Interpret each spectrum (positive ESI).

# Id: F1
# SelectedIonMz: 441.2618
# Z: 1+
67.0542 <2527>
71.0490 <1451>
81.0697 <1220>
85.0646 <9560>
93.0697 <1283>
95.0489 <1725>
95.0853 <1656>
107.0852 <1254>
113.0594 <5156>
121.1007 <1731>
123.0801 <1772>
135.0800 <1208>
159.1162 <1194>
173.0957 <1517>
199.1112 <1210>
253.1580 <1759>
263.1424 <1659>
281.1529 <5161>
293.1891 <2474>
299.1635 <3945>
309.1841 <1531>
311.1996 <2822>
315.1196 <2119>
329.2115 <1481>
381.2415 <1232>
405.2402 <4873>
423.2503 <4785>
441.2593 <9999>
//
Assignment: No annotation. Eluted at 254 s.

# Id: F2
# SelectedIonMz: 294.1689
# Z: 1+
67.0542 <252>
81.0697 <270>
83.0489 <367>
95.0853 <426> = C7H11+
109.0646 <217>
109.1008 <322>
119.0852 <235>
121.0280 <9999> = C7H5O2+
122.0314 <423>
133.1008 <217>
139.0386 <1622> = C7H7O3+
141.0540 <263>
145.1008 <397>
159.1161 <204>
161.0957 <324>
173.0955 <307>
175.1111 <237>
189.0905 <516> = C12H13O2+
203.1061 <466> = C13H15O2+
205.1217 <949> = C13H17O2+
221.1165 <690> = C13H17O3+
229.1581 <380>
231.1009 <715> = C14H15O3+
249.1113 <2771> = C14H17O4+
250.1149 <244>
258.0835 <363>
275.1991 <365>
276.2314 <561>
//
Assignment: Ion formula C16H24NO4+; adduct and structure open. Eluted at 255 s.

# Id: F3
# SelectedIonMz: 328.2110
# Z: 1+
81.0697 <780> = C6H9+
86.0962 <2416>
93.0697 <790> = C7H9+
95.0853 <1499> = C7H11+
101.0344 <1069>
107.0852 <909> = C8H11+
109.1008 <1265> = C8H13+
111.0803 <895> = C7H11O+
113.0593 <859> = C6H9O2+
133.1008 <829> = C10H13+
139.0386 <4316> = C7H7O3+
139.0750 <1041> = C8H11O2+
157.0969 <2466>
158.0242 <1704>
167.0698 <1138> = C9H11O3+
169.0968 <1688>
207.1010 <2739>
209.1165 <1399> = C12H17O3+
223.0957 <1781>
225.1594 <3244>
233.1160 <1119> = C14H17O3+
238.1194 <1042> = C13H18O4+•
239.1266 <1738> = C13H19O4+
251.1268 <3440> = C14H19O4+
283.1530 <9999> = C15H23O5+
284.1563 <974>
287.0883 <9486>
288.0913 <977>
//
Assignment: Ion formula C17H30NO5+; adduct and structure open. Eluted at 256 s.

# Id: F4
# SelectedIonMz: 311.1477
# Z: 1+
111.0801 <1249> = C7H11O+
131.0851 <415> = C10H11+
139.0386 <951> = C7H7O3+
139.0749 <610> = C8H11O2+
141.0542 <1831> = C7H9O3+
145.1008 <347>
149.0957 <321>
157.1006 <311>
173.0958 <583> = C12H13O+
174.1034 <623>
175.1111 <352>
177.0906 <405> = C11H13O2+
181.0854 <1417> = C10H13O3+
191.1060 <395>
201.0905 <306>
203.1061 <1006> = C13H15O2+
205.1219 <878> = C13H17O2+
207.1011 <477> = C12H15O3+
208.1088 <897>
209.1166 <2174> = C12H17O3+
218.0934 <310>
219.1008 <556> = C13H15O3+
233.1166 <2724> = C14H17O3+
251.1270 <9999> = C14H19O4+
252.1304 <931>
265.1063 <456> = C14H17O5+
293.1381 <384>
311.1484 <410> = C16H23O6+ (precursor)
//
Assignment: Likely formula C16H22O6 ([M+H]+, ion C16H23O6+). Eluted at 259 s.

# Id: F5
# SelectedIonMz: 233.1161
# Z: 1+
56.9649 <788>
83.0489 <3037> = C5H7O+
121.0645 <445> = C8H9O+
139.0386 <7299> = C7H7O3+
142.0773 <770> = C11H10+•
145.1008 <1520> = C11H13+
148.0458 <1573>
149.0354 <410>
155.0851 <492> = C12H11+
157.0512 <1266>
157.1006 <559> = C12H13+
159.0799 <483> = C11H11O+
161.0353 <1573>
170.0406 <4287>
173.0956 <1335> = C12H13O+
174.1034 <939> = C12H14O+•
177.0905 <372> = C11H13O2+
177.1268 <492> = C12H17O+
179.0459 <3371>
187.1111 <426> = C13H15O+
190.0986 <445>
193.0567 <981>
201.0904 <591> = C13H13O2+
203.1060 <634> = C13H15O2+
205.0855 <771> = C12H13O3+
205.1216 <1693> = C13H17O2+
218.0930 <451>
233.1164 <9999> = C14H17O3+ (precursor)
//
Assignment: Ion formula C14H17O3+; adduct and structure open. Eluted at 259 s.

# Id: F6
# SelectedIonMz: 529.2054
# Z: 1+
83.0489 <495> = C5H7O+
135.0438 <378>
139.0386 <3755> = C7H7O3+
159.0797 <248>
177.0906 <229>
191.1062 <453> = C12H15O2+
203.1061 <3803> = C13H15O2+
204.1096 <257>
219.1010 <431> = C13H15O3+
247.0958 <2306> = C14H15O4+
265.1063 <9999> = C14H17O5+
266.1096 <705>
//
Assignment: Ion formula C28H33O10+; adduct and structure open. Eluted at 259 s.

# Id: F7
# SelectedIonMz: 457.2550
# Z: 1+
93.0308 <116>
107.0464 <68>
123.0801 <102>
161.0568 <130> = C8H10NaO2+
173.0956 <94>
177.0881 <159> = C9H14NaO2+
178.0959 <599>
190.0595 <75>
191.0673 <3117> = C9H12NaO3+
192.0749 <1379>
193.0789 <82>
273.1453 <115>
287.1246 <83>
301.1399 <922> = C16H22NaO4+
302.1471 <727> = C16H23NaO4+•
303.1495 <67>
315.1554 <294> = C17H24NaO4+
325.1800 <74>
346.1736 <93>
347.1809 <134> = C18H28NaO5+
403.2230 <79>
421.2350 <312>
439.2442 <579> = C25H36NaO5+
440.2467 <89>
457.2545 <9999> = C25H38NaO6+ (precursor)
//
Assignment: Likely formula C25H38O6 ([M+Na]+, ion C25H38NaO6+). Eluted at 260 s.

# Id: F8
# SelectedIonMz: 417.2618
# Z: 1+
81.0697 <1987> = C6H9+
83.0489 <1180> = C5H7O+
85.0645 <2822> = C5H9O+
91.0539 <1556> = C7H7+
93.0696 <9999> = C7H9+
95.0853 <3730> = C7H11+
107.0853 <2373> = C8H11+
111.0801 <2478> = C7H11O+
113.0958 <3530> = C7H13O+
119.0852 <1498> = C9H11+
121.1009 <2250>
125.0958 <1047> = C8H13O+
133.1007 <1213> = C10H13+
134.0961 <1103>
145.1007 <1230> = C11H13+
149.0957 <1112> = C10H13O+
157.1008 <1059> = C12H13+
159.1163 <1485> = C12H15+
165.0906 <1037> = C10H13O2+
171.1162 <1097> = C13H15+
177.0904 <1074> = C11H13O2+
213.1268 <1236> = C15H17O+
227.1422 <1034> = C16H19O+
229.1219 <1188> = C15H17O2+
289.1791 <2213> = C18H25O3+
363.2310 <1171> = C25H31O2+
381.2412 <3632> = C25H33O3+
399.2524 <2912> = C25H35O4+
//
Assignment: Ion formula C25H37O5+; adduct and structure open. Eluted at 261 s.

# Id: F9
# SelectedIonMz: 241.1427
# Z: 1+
69.0334 <1136> = C4H5O+
85.0281 <701> = C4H5O2+
93.0696 <685> = C7H9+
95.0852 <4138> = C7H11+
99.0437 <840> = C5H7O2+
103.0387 <409> = C4H7O3+
107.0852 <2014> = C8H11+
119.0851 <547> = C9H11+
121.1008 <5229>
123.0800 <4960> = C8H11O+
123.1163 <714> = C9H15+
125.0957 <3073> = C8H13O+
127.0386 <772> = C6H7O3+
131.0851 <935> = C10H11+
135.0801 <430> = C9H11O+
135.1164 <804> = C10H15+
139.1113 <626> = C9H15O+
149.0956 <9999> = C10H13O+
149.1317 <678> = C11H17+
150.0989 <530>
159.1163 <3733> = C12H15+
163.1112 <1501> = C11H15O+
167.1061 <1268> = C10H15O2+
177.1268 <2995> = C12H17O+
187.1112 <895> = C13H15O+
199.1150 <890>
205.1217 <2939> = C13H17O2+
223.1320 <2802> = C13H19O3+
//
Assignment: Likely formula C13H20O4 ([M+H]+, ion C13H21O4+). Eluted at 261 s.

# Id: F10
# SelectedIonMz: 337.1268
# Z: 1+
69.0334 <621> = C4H5O+
83.0489 <1881> = C5H7O+
107.0852 <433> = C8H11+
119.0851 <333>
135.0801 <1346> = C9H11O+
139.0386 <9999> = C7H7O3+
140.0419 <468>
159.1163 <515> = C12H15+
161.0955 <364>
163.0748 <1000> = C10H11O2+
171.1162 <333>
187.1114 <367>
199.1112 <828> = C14H15O+
205.1217 <627> = C13H17O2+
207.1005 <985> = C12H15O3+
229.1216 <441> = C15H17O2+
247.1320 <1249> = C15H19O3+
257.1163 <761> = C16H17O3+
273.1115 <858> = C16H17O4+
275.1271 <3966> = C16H19O4+
275.1617 <333>
276.1303 <405>
293.1379 <3212> = C16H21O5+
293.1708 <364>
301.1059 <576> = C17H17O5+
319.1169 <921> = C17H19O6+
319.1899 <503>
337.1273 <556> = C17H21O7+ (precursor)
//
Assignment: Ion formula C17H21O7+; adduct and structure open. Eluted at 262 s.

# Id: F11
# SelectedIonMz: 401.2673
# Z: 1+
81.0697 <5400> = C6H9+
83.0489 <1859>
93.0696 <6191> = C7H9+
95.0853 <7953> = C7H11+
105.0696 <3569> = C8H9+
107.0852 <5966> = C8H11+
109.1009 <4084> = C8H13+
119.0852 <4045> = C9H11+
121.1008 <5278>
123.0801 <1872> = C8H11O+
123.1164 <2680> = C9H15+
133.1009 <4665> = C10H13+
135.1164 <3069> = C10H15+
145.1007 <2754> = C11H13+
147.1163 <3435> = C11H15+
149.0957 <1876> = C10H13O+
149.1321 <5170> = C11H17+
157.1007 <2228> = C12H13+
159.1164 <3064> = C12H15+
161.1319 <3191> = C12H17+
171.1162 <2358> = C13H15+
173.1320 <2070> = C13H17+
177.0903 <2025> = C11H13O2+
213.1631 <1876>
217.1218 <2103> = C14H17O2+
365.2462 <4760> = C25H33O2+
383.2566 <8822> = C25H35O3+
401.2675 <9999> = C25H37O4+ (precursor)
//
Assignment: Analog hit: terpestacin | CC1=CCC2(C)C(=O)C(=O)C(=C(C)CO)C2CCC(C)C(O)CCC(C)=CCC1 | [M+H]+ | delta -2.0157 | -H2. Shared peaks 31, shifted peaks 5. Likely C25H36O4, observed as [M+H]+. Suggests two fewer hydrogens (one more ring or double bond). The scaffold is a hypothesis. Eluted at 263 s.

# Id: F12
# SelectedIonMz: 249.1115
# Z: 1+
83.0489 <4370> = C5H7O+
105.0696 <657> = C8H9+
109.0645 <1335> = C7H9O+
109.1009 <819> = C8H13+
133.1008 <781> = C10H13+
137.0593 <776> = C8H9O2+
139.0385 <9999> = C7H7O3+
139.0748 <1263> = C8H11O2+
141.0542 <1048> = C7H9O3+
143.0851 <1087> = C11H11+
145.1007 <1138> = C11H13+
147.0800 <539> = C10H11O+
161.0955 <1542> = C11H13O+
165.0905 <776> = C10H13O2+
167.0697 <635> = C9H11O3+
171.0798 <1103> = C12H11O+
173.0955 <1459> = C12H13O+
175.1111 <945> = C12H15O+
179.1060 <603> = C11H15O2+
189.0904 <1449> = C12H13O2+
189.1631 <717>
190.0980 <559>
193.1217 <677> = C12H17O2+
203.1060 <1667> = C13H15O2+
205.1216 <2812> = C13H17O2+
221.1164 <2253> = C13H17O3+
231.1008 <2357> = C14H15O3+
249.1113 <5790> = C14H17O4+ (precursor)
//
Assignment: Ion formula C14H17O4+; adduct and structure open. Eluted at 264 s.

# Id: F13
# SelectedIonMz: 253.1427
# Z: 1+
57.0336 <257> = C3H5O+
83.0489 <271> = C5H7O+
95.0852 <292> = C7H11+
119.0852 <241> = C9H11+
123.0800 <289> = C8H11O+
139.0386 <791> = C7H7O3+
139.0749 <724> = C8H11O2+
141.0906 <552> = C8H13O2+
145.1008 <245> = C11H13+
147.0800 <237> = C10H11O+
147.1164 <263> = C11H15+
165.0905 <357> = C10H13O2+
167.0698 <430> = C9H11O3+
168.0772 <220> = C9H12O3+•
169.0854 <257> = C9H13O3+
175.1111 <523> = C12H15O+
177.0878 <951>
179.1059 <236> = C11H15O2+
181.0853 <1582> = C10H13O3+
189.1268 <257> = C13H17O+
191.1049 <249>
193.1201 <882>
207.1374 <436> = C13H19O2+
209.1154 <506>
222.1245 <371> = C13H18O3+•
223.1315 <350> = C13H19O3+
235.1321 <1583> = C14H19O3+
253.1423 <9999> = C14H21O4+ (precursor)
//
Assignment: Likely formula C14H20O4 ([M+H]+, ion C14H21O4+). Eluted at 265 s.
Possible structures for C14H20O4 [M+H]+ (probability): CCC(C=C(C)c1cc(OC)c(C)c(=O)o1)CO, p=11% | CC=C(C)C(O)C(C)c1cc(OC)c(C)c(=O)o1, p=4% | none of these, p=85%

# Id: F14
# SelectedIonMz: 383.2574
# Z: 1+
81.0697 <3051> = C6H9+
93.0696 <2768> = C7H9+
95.0852 <5209> = C7H11+
105.0696 <2309> = C8H9+
107.0852 <3610> = C8H11+
109.1009 <2453> = C8H13+
119.0852 <2839> = C9H11+
121.1008 <2898>
133.1008 <2204> = C10H13+
135.1164 <1846> = C10H15+
145.1008 <2430> = C11H13+
147.1164 <2588> = C11H15+
157.1006 <3322> = C12H13+
159.1163 <3000> = C12H15+
161.1319 <3820> = C12H17+
171.1161 <1981> = C13H15+
173.1319 <1615> = C13H17+
185.1319 <1224> = C14H17+
199.1476 <4008> = C15H19+
201.1632 <4253> = C15H21+
211.1474 <1799> = C16H19+
213.1631 <8715> = C16H21+
217.1217 <1288> = C14H17O2+
235.1314 <2401> = C14H19O3+
335.2353 <1139> = C24H31O+
347.2360 <1334> = C25H31O+
365.2462 <4582> = C25H33O2+
383.2556 <9999> = C25H35O3+ (precursor)
//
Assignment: Ion formula probably C25H35O3+. Eluted at 265 s.

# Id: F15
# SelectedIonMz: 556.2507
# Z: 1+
239.1160 <58>
284.1358 <57>
320.1362 <53>
355.1733 <68>
366.1409 <61>
367.1743 <74>
395.1661 <71>
423.1618 <197> = C20H24N4NaO5+
471.2355 <163> = C26H32N4NaO3+
484.2303 <130> = C26H31N5NaO3+
485.2151 <69>
497.2714 <113>
510.2440 <57>
512.2617 <57>
528.2566 <1726> = C28H35N5NaO4+
529.2590 <309>
538.2406 <260> = C29H33N5NaO4+
539.2414 <75>
556.2505 <9999> = C29H35N5NaO5+ (precursor)
//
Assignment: Likely formula C29H35N5O5 ([M+Na]+, ion C29H35N5NaO5+). Class: Carboxylic acids and derivatives. Eluted at 266 s.

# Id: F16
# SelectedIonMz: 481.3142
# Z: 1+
67.0542 <2165> = C5H7+
81.0696 <2046> = C6H9+
85.0645 <9999> = C5H9O+
95.0490 <1571> = C6H7O+
95.0852 <1832> = C7H11+
107.0853 <1316> = C8H11+
113.0593 <9115> = C6H9O2+
121.1009 <1334>
125.0956 <1509> = C8H13O+
143.1062 <2751> = C8H15O2+
157.1009 <1355> = C12H13+
175.1108 <1291> = C12H15O+
249.1633 <3396> = C19H21+
267.1736 <8808>
268.1771 <1227>
279.2097 <3247>
283.1686 <1549>
285.1839 <7431>
297.2202 <4045>
303.1939 <1632> = C19H27O3+
391.2616 <2209> = C27H35O2+
409.2722 <3652> = C27H37O3+
427.2826 <3706> = C27H39O4+
441.2608 <2387>
445.2935 <3025> = C27H41O5+
463.3037 <6767> = C27H43O6+
464.3079 <1174>
481.3130 <8378> = C27H45O7+ (precursor)
//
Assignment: Likely formula C27H44O7 ([M+H]+, ion C27H45O7+). Class: Steroids and steroid derivatives. Eluted at 266 s.

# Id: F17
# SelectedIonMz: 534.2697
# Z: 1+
70.0650 <8451> = C4H8N+
71.0490 <411> = C4H7O+
120.0805 <1070> = C8H10N+
134.0961 <9999> = C9H12N+
141.1017 <585> = C7H13N2O+
191.1175 <1878> = C11H15N2O+
205.1331 <1384> = C12H17N2O+
215.0690 <438> = C13H11O3+
217.1329 <6391> = C13H17N2O+
218.1360 <409>
219.1122 <3703> = C12H15N2O2+
233.0798 <445> = C13H13O4+
233.1278 <2124> = C13H17N2O2+
243.0645 <1233> = C14H11O4+
245.1278 <3508> = C14H17N2O2+
290.1490 <674> = C15H20N3O3+
298.1539 <1237> = C17H20N3O2+
302.1489 <5937> = C16H20N3O3+
303.1513 <494>
321.1583 <435> = C20H21N2O2+
351.0835 <431>
366.1801 <722> = C21H24N3O3+
373.1855 <849> = C19H25N4O4+
463.2323 <1341> = C26H31N4O4+
487.0805 <491>
499.0806 <991>
516.2561 <626>
534.2664 <2915> = C29H36N5O5+ (precursor)
//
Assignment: Likely formula C29H35N5O5 ([M+H]+, ion C29H36N5O5+). Class: Carboxylic acids and derivatives. Eluted at 267 s.
Possible structures for C29H35N5O5 [M+H]+ (probability): CC1NC(=O)C(Cc2ccccc2)N(C)C(=O)CNC(=O)C(Cc2ccccc2)NC(=O)C2CCCN2C1=O (in silico), p=20% | none of these, p=80%

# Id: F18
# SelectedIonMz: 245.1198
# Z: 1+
55.0544 <1158> = C4H7+
67.0542 <1776> = C5H7+
69.0697 <1405> = C5H9+
79.0540 <2286> = C6H7+
81.0697 <2169> = C6H9+
91.0539 <1420> = C7H7+
93.0696 <3034> = C7H9+
95.0852 <1660> = C7H11+
97.0104 <3169> = C5H5S+
105.0696 <1567> = C8H9+
107.0853 <2082> = C8H11+
109.1010 <1654> = C8H13+
111.0260 <3259> = C6H7S+
119.0854 <1130> = C9H11+
121.1008 <1164>
133.1008 <2668> = C10H13+
135.1163 <2279> = C10H15+
147.1163 <1548> = C11H15+
149.1320 <3725> = C11H17+
157.1006 <1359> = C12H13+
159.1165 <1274> = C12H15+
167.0883 <3025> = C10H15S+
181.1040 <7431> = C11H17S+
199.1130 <4655>
199.1474 <1819>
227.1089 <9999> = C12H19O2S+
227.1424 <1155>
245.1199 <9008> = C12H21O3S+ (precursor)
//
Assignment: Ion formula C12H21O3S+; adduct and structure open. Eluted at 267 s.

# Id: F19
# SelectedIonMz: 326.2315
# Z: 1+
67.0542 <337>
69.0697 <212>
74.0962 <348>
79.0540 <686> = C6H7+
81.0697 <540> = C6H9+
86.0962 <652> = C5H12N+
93.0696 <642> = C7H9+
95.0853 <233>
107.0852 <724> = C8H11+
121.1008 <1140>
132.1015 <438> = C6H14NO2+
149.1320 <9999> = C11H17+
150.0908 <607> = C9H12NO+
150.1354 <612>
168.1014 <478> = C9H14NO2+
173.0593 <205>
182.1170 <256>
195.1374 <2556> = C12H19O2+
326.2313 <317> = C18H32NO4+ (precursor)
//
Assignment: Ion formula C18H32NO4+; adduct and structure open. Eluted at 267 s.

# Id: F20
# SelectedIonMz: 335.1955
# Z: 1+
81.0697 <693> = C6H9+
86.0961 <1680> = C5H12N+
93.0696 <552> = C7H9+
95.0488 <519> = C6H7O+
95.0852 <898> = C7H11+
105.0696 <410> = C8H9+
107.0853 <518> = C8H11+
109.0646 <398>
109.1009 <594> = C8H13+
119.0852 <606> = C9H11+
121.1010 <648>
123.0802 <491> = C8H11O+
128.1066 <1586> = C7H14NO+
133.1006 <560> = C10H13+
134.0961 <8695> = C9H12N+
135.0994 <424>
145.1006 <604> = C11H13+
157.1007 <622> = C12H13+
159.1164 <601> = C12H15+
161.1318 <383>
163.0730 <381>
163.1113 <599> = C11H15O+
180.1013 <9999> = C10H14NO2+
181.1044 <742>
185.1317 <463> = C14H17+
257.1886 <459>
273.0747 <568>
317.1756 <550>
//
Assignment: Likely formula C18H26N2O4 ([M+H]+, ion C18H27N2O4+). Class: Carboxylic acids and derivatives. Eluted at 268 s.
Possible structures for C18H26N2O4 [M+H]+ (probability): Simplicilliumtide H, CCC(C)C(NC(C)=O)C(=O)N(C)C(Cc1ccccc1)C(=O)O, p=24% | CC(=O)NC(CC(C)C)C(=O)N(C)C(Cc1ccccc1)C(=O)O (in silico), p=6% | none of these, p=70%

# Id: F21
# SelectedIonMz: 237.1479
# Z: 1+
81.0697 <637> = C6H9+
83.0489 <553>
93.0696 <640> = C7H9+
95.0853 <714> = C7H11+
107.0852 <1389> = C8H11+
109.0645 <592> = C7H9O+
121.1008 <1328>
123.0801 <591> = C8H11O+
133.1009 <518> = C10H13+
135.0800 <2389> = C9H11O+
135.1163 <677> = C10H15+
137.0959 <600>
138.0547 <518>
149.0957 <2198> = C10H13O+
163.0749 <665> = C10H11O2+
163.1476 <2480> = C12H19+
173.1320 <1522> = C13H17+
177.1267 <598> = C12H17O+
181.0855 <715> = C10H13O3+
191.1425 <8598> = C13H19O+
192.1468 <530>
195.1374 <2135> = C12H19O2+
196.0962 <722>
197.0804 <782>
209.1528 <815> = C13H21O2+
219.1373 <9999> = C14H19O2+
220.1408 <607>
237.1474 <8905> = C14H21O3+ (precursor)
//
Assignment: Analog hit: Terrecyclic Acid | C=C1C(=O)CC2C3CCC(C(=O)O)C12CC3(C)C | [M+H]+ | delta -12.0000 | -C. 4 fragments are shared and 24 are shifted. So [M+H]+ of C14H20O3. The scaffold is a hypothesis. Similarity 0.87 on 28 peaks. Eluted at 268 s.

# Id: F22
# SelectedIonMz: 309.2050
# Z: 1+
67.0541 <1243> = C5H7+
81.0697 <1432> = C6H9+
93.0697 <1576> = C7H9+
95.0853 <3500> = C7H11+
99.0802 <2599> = C6H11O+
105.0696 <1354> = C8H9+
107.0853 <2509> = C8H11+
109.0645 <1574> = C7H9O+
109.1010 <1136> = C8H13+
119.0853 <1514> = C9H11+
121.0281 <4375> = C7H5O2+
121.1009 <1401>
123.0801 <9999> = C8H11O+
125.0956 <1198> = C8H13O+
131.0852 <1832> = C10H11+
133.1009 <2180> = C10H13+
145.1008 <1768> = C11H13+
147.1164 <3251> = C11H15+
149.0956 <1375> = C10H13O+
157.1008 <1424> = C12H13+
159.1164 <1521> = C12H15+
161.1320 <1391> = C12H17+
165.0906 <1599> = C10H13O2+
175.1112 <1333> = C12H15O+
177.0902 <1406> = C11H13O2+
255.1737 <1136> = C18H23O+
273.1840 <3729> = C18H25O2+
291.1946 <3912> = C18H27O3+
//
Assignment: Ion formula C18H29O4+; adduct and structure open. Eluted at 268 s.

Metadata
Organism or sample type: Alternaria
Acquired on: Q Exactive
Preparation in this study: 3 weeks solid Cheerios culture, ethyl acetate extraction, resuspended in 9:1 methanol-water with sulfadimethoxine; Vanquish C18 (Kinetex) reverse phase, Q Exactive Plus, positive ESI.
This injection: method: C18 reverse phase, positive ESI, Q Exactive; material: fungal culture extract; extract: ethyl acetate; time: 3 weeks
Title: Chemical and Genetic Fungal Diversity
Repository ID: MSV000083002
